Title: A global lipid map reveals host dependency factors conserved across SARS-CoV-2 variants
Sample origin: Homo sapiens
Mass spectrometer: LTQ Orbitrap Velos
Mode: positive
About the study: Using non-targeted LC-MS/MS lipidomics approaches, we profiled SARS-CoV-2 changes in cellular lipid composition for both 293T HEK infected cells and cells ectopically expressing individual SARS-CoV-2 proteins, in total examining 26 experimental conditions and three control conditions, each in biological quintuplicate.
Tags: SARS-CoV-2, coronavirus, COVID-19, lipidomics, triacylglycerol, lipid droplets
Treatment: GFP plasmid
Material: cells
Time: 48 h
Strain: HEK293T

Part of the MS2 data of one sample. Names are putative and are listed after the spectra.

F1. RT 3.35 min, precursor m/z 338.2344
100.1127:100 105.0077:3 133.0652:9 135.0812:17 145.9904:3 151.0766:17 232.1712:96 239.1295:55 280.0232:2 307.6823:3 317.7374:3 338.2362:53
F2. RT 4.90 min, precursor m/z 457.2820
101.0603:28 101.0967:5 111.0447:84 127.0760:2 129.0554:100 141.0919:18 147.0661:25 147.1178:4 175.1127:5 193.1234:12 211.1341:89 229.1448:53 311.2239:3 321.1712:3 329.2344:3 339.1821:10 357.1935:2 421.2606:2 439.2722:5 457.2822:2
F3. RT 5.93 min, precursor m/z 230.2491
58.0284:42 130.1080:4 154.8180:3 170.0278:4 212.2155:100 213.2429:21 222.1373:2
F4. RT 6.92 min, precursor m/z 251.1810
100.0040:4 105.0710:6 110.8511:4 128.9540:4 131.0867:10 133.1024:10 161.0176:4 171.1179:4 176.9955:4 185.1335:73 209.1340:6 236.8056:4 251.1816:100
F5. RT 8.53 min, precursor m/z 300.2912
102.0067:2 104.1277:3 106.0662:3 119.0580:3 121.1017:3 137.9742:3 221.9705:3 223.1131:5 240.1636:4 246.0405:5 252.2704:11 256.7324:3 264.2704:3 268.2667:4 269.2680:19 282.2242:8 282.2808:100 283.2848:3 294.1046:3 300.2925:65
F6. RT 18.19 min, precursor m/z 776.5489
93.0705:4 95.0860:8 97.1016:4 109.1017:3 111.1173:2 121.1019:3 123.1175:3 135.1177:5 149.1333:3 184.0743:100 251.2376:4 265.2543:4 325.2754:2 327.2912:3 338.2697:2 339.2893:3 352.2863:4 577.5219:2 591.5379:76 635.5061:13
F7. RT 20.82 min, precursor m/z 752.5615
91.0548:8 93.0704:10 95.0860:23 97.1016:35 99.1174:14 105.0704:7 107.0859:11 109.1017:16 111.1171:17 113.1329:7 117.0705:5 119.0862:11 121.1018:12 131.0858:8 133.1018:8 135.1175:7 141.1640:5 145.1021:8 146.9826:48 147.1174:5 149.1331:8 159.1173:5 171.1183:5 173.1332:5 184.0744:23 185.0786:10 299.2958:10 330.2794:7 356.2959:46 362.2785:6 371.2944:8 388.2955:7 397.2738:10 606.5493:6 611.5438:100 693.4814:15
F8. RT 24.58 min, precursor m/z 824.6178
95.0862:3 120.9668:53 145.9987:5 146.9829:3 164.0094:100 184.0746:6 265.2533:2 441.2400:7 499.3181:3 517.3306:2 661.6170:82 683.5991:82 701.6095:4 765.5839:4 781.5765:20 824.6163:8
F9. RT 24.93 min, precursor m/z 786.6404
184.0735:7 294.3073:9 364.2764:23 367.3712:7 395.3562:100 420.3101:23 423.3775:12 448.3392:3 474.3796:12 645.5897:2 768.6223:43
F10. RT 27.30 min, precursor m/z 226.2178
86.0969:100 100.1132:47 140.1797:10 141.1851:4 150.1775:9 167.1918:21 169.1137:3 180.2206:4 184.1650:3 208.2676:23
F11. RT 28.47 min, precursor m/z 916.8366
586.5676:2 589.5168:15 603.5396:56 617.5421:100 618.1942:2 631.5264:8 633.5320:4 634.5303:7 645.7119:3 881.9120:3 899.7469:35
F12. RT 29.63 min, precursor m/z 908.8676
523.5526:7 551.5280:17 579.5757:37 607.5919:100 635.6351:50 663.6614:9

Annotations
F1 (338.2344): Ion formula probably C19H32NO4+.
Peak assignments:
  338.2362 C19H32NO4+ (precursor)
  239.1295 C13H19O4+ loss of C6H13N
  232.1712 C15H22NO+ loss of C4H10O3
  151.0766 C9H11O2+ loss of C10H21NO2
  135.0812 C9H11O+
  133.0652 C9H9O+
  100.1127 C6H14N+
F2 (457.2820): Ion formula probably C24H41O8+.
Peak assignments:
  457.2822 C24H41O8+ (precursor)
  439.2722 C24H39O7+ loss of H2O
  339.1821 C18H27O6+ loss of C6H14O2
  229.1448 C12H21O4+
  211.1341 C12H19O3+
  193.1234 C12H17O2+
  175.1127 C12H15O+
  147.1178 C11H15+
  147.0661 C6H11O4+
  141.0919 C8H13O2+
  129.0554 C6H9O3+
  111.0447 C6H7O2+
  101.0967 C6H13O+
  101.0603 C5H9O2+
F3 (230.2491): Ion formula C14H32NO+; adduct and structure open.
F4 (251.1810): Ion formula C19H23+; adduct and structure open.
Peak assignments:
  251.1816 C19H23+ (precursor)
  209.1340 C16H17+ loss of C3H6
  185.1335 C14H17+ loss of C5H6
  171.1179 C13H15+ loss of C6H8
  133.1024 C10H13+ loss of C9H10
  131.0867 C10H11+ loss of C9H12
  105.0710 C8H9+ loss of C11H14
F5 (300.2912): Ion C18H38NO2+, likely [M+H]+ of C18H37NO2; structure open.
Peak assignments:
  300.2925 C18H38NO2+ (precursor)
  282.2808 C18H36NO+ loss of H2O
  252.2704 C17H34N+ loss of CH4O2
F6 (776.5489): Fragments are those of a phosphatidylserine. Mass fits PS 35:1, C41H78NO10P, as [M+H]+.
Peak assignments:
  635.5061 C35H72O7P+ loss of C6H7NO3
  591.5379 C38H71O4+ loss of C3H8NO6P
  135.1177 C10H15+
  95.0860 C7H11+
F7 (752.5615): Ion formula C43H79NO7P+; adduct and structure open. Class: Glycerophospholipids.
Peak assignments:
  611.5438 C41H71O3+ loss of C2H8NO4P
  606.5493 C38H72NO4+ loss of C5H7O3P
  397.2738 C19H42O6P+
  356.2959 C24H38NO+
  299.2958 C19H39O2+
  184.0744 C5H15NO4P+
  173.1332 C13H17+
  171.1183 C13H15+
  159.1173 C12H15+
  149.1331 C11H17+
  147.1174 C11H15+
  145.1021 C11H13+
  141.1640 C10H21+
  135.1175 C10H15+
  133.1018 C10H13+
  131.0858 C10H11+
  121.1018 C9H13+
  119.0862 C9H11+
  117.0705 C9H9+
  113.1329 C8H17+
  111.1171 C8H15+
  109.1017 C8H13+
  107.0859 C8H11+
  105.0704 C8H9+
  99.1174 C7H15+
  97.1016 C7H13+
  95.0860 C7H11+
  93.0704 C7H9+
  91.0548 C7H7+
F8 (824.6178): Ion formula C45H88NNaO8P+; adduct and structure open.
Peak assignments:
  824.6163 C45H88NNaO8P+ (precursor)
  781.5765 C43H83NaO8P+ loss of C2H5N
  683.5991 C43H80NaO4+ loss of C2H8NO4P
  661.6170 C43H81O4+ loss of C2H7NNaO4P
  441.2400 C21H39NaO6P+
  164.0094 C2H8NNaO4P+
  145.9987 C2H6NNaO3P+
F9 (786.6404): Ion C45H89NO7P+, likely [M+H]+ of C45H88NO7P; structure open. Class: Glycerophospholipids.
Peak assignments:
  395.3562 C28H45N+•
  184.0735 C5H15NO4P+
F10 (226.2178): Ion formula C14H28NO+; adduct and structure open.
Peak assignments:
  100.1132 C6H14N+ loss of C8H14O
  86.0969 C5H12N+ loss of C9H16O
F11 (916.8366): Ion formula C58H110NO6+; adduct and structure open. Class: Glycerolipids.
Peak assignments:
  617.5421 C39H71NO4+•
  603.5396 C39H71O4+
F12 (908.8676): Ion formula C57H114NO6+; adduct and structure open. Class: Glycerolipids.
Peak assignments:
  579.5757 C38H75O3+
